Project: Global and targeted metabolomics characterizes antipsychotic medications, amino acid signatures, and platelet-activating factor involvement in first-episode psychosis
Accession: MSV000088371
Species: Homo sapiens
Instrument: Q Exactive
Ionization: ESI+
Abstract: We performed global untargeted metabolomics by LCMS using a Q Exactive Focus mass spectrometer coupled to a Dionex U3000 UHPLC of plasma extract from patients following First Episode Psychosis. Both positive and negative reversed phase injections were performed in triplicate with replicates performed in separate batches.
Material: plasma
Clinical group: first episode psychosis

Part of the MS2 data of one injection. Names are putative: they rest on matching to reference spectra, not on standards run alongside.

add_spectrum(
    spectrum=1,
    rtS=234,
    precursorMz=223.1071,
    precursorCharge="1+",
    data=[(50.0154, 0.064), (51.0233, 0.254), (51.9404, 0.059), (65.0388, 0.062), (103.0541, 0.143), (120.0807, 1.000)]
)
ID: Likely formula C11H14N2O3 ([M+H]+, ion C11H15N2O3+). Class: Carboxylic acids and derivatives. (p = 0.91).
Candidates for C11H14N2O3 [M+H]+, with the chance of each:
Glycyl-phenylalanine, NCC(=O)NC(Cc1ccccc1)C(=O)O 0.19
2-(methylcarbamoylamino)-3-phenylpropanoic acid, CNC(=O)NC(Cc1ccccc1)C(=O)O 0.03
other 0.78
Annotated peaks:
51.0233 = C4H3+ loss of C7H12N2O3
65.0388 = C5H5+ loss of C6H10N2O3
103.0541 = C8H7+ loss of C3H8N2O3
120.0807 = C8H10N+ loss of C3H5NO3

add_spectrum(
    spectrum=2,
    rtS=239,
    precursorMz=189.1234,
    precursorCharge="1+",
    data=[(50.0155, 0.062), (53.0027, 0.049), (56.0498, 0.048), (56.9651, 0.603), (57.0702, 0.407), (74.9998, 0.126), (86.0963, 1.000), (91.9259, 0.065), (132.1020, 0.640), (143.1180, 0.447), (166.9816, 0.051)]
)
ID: Likely formula C8H16N2O3 ([M+H]+, ion C8H17N2O3+). Class: Carboxylic acids and derivatives. (p = 0.91).
Candidates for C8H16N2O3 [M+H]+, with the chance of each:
Gly-Ile, CCC(C)C(NC(=O)CN)C(=O)O 0.15
Gly-Leu, CC(C)CC(NC(=O)CN)C(=O)O 0.12
other 0.73
Annotated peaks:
53.0027 = C3HO+ loss of C5H16N2O2
56.0498 = C3H6N+ loss of C5H11NO3
57.0702 = C4H9+ loss of C4H8N2O3
86.0963 = C5H12N+ loss of C3H5NO3
132.1020 = C6H14NO2+ loss of C2H3NO
143.1180 = C7H15N2O+ loss of CH2O2

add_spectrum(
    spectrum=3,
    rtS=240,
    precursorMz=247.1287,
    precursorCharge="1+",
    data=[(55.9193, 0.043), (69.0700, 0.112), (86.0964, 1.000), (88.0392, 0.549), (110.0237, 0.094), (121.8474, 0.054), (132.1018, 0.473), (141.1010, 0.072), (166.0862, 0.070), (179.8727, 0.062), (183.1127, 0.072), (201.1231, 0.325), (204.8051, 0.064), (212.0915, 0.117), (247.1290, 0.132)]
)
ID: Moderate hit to aspartylleucine, C(C(=O)O)C(N)C(=O)NC(CC(C)C)C(=O)O; C10H18N2O5 as [M+H]+. The formula is firmer than the structure. Compound class: Carboxylic acids and derivatives.
Annotated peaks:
69.0700 = C5H9+ loss of C5H10N2O5
86.0964 = C5H12N+ loss of C5H7NO5
88.0392 = C3H6NO2+ loss of C7H13NO3
110.0237 = C5H4NO2+ loss of C5H15NO3
132.1018 = C6H14NO2+ loss of C4H5NO3
166.0862 = C9H12NO2+ loss of CH7NO3
183.1127 = C9H15N2O2+ loss of CH2O2 + H2O
201.1231 = C9H17N2O3+ loss of CH2O2
212.0915 = C10H14NO4+ loss of H2O + NH3
247.1290 = C10H19N2O5+ precursor

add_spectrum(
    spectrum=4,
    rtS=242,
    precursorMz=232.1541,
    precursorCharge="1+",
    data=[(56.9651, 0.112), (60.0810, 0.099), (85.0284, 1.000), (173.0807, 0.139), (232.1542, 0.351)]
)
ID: C11H21NO4, seen as [M+H]+: CAR 4:0. Class: acylcarnitine.
Annotated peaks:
60.0810 = C3H10N+ loss of C8H12O4
85.0284 = C4H5O2+ loss of C7H17NO2
173.0807 = C8H13O4+ loss of C3H9N
232.1542 = C11H22NO4+ precursor

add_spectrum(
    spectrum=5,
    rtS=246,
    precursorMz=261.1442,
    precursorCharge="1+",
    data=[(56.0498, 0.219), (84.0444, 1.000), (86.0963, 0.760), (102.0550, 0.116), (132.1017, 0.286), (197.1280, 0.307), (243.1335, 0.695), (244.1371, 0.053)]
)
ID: Likely formula C11H20N2O5 ([M+H]+, ion C11H21N2O5+). Class: Carboxylic acids and derivatives. (p = 0.98).
Candidates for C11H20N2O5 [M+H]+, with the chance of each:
glutamylisoleucine, CCC(C)C(NC(=O)C(N)CCC(=O)O)C(=O)O 0.43
Glu-Leu, CC(C)CC(NC(=O)C(N)CCC(=O)O)C(=O)O 0.03
gamma-Glu-Ile, CCC(C)C(NC(=O)CCC(N)C(=O)O)C(=O)O 0.03
other 0.51
Annotated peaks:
56.0498 = C3H6N+
84.0444 = C4H6NO+ loss of C7H15NO4
86.0963 = C5H12N+ loss of C6H9NO5
102.0550 = C4H8NO2+ loss of C7H13NO3
132.1017 = C6H14NO2+ loss of C5H7NO3
197.1280 = C10H17N2O2+ loss of CH2O2 + H2O
243.1335 = C11H19N2O4+ loss of H2O
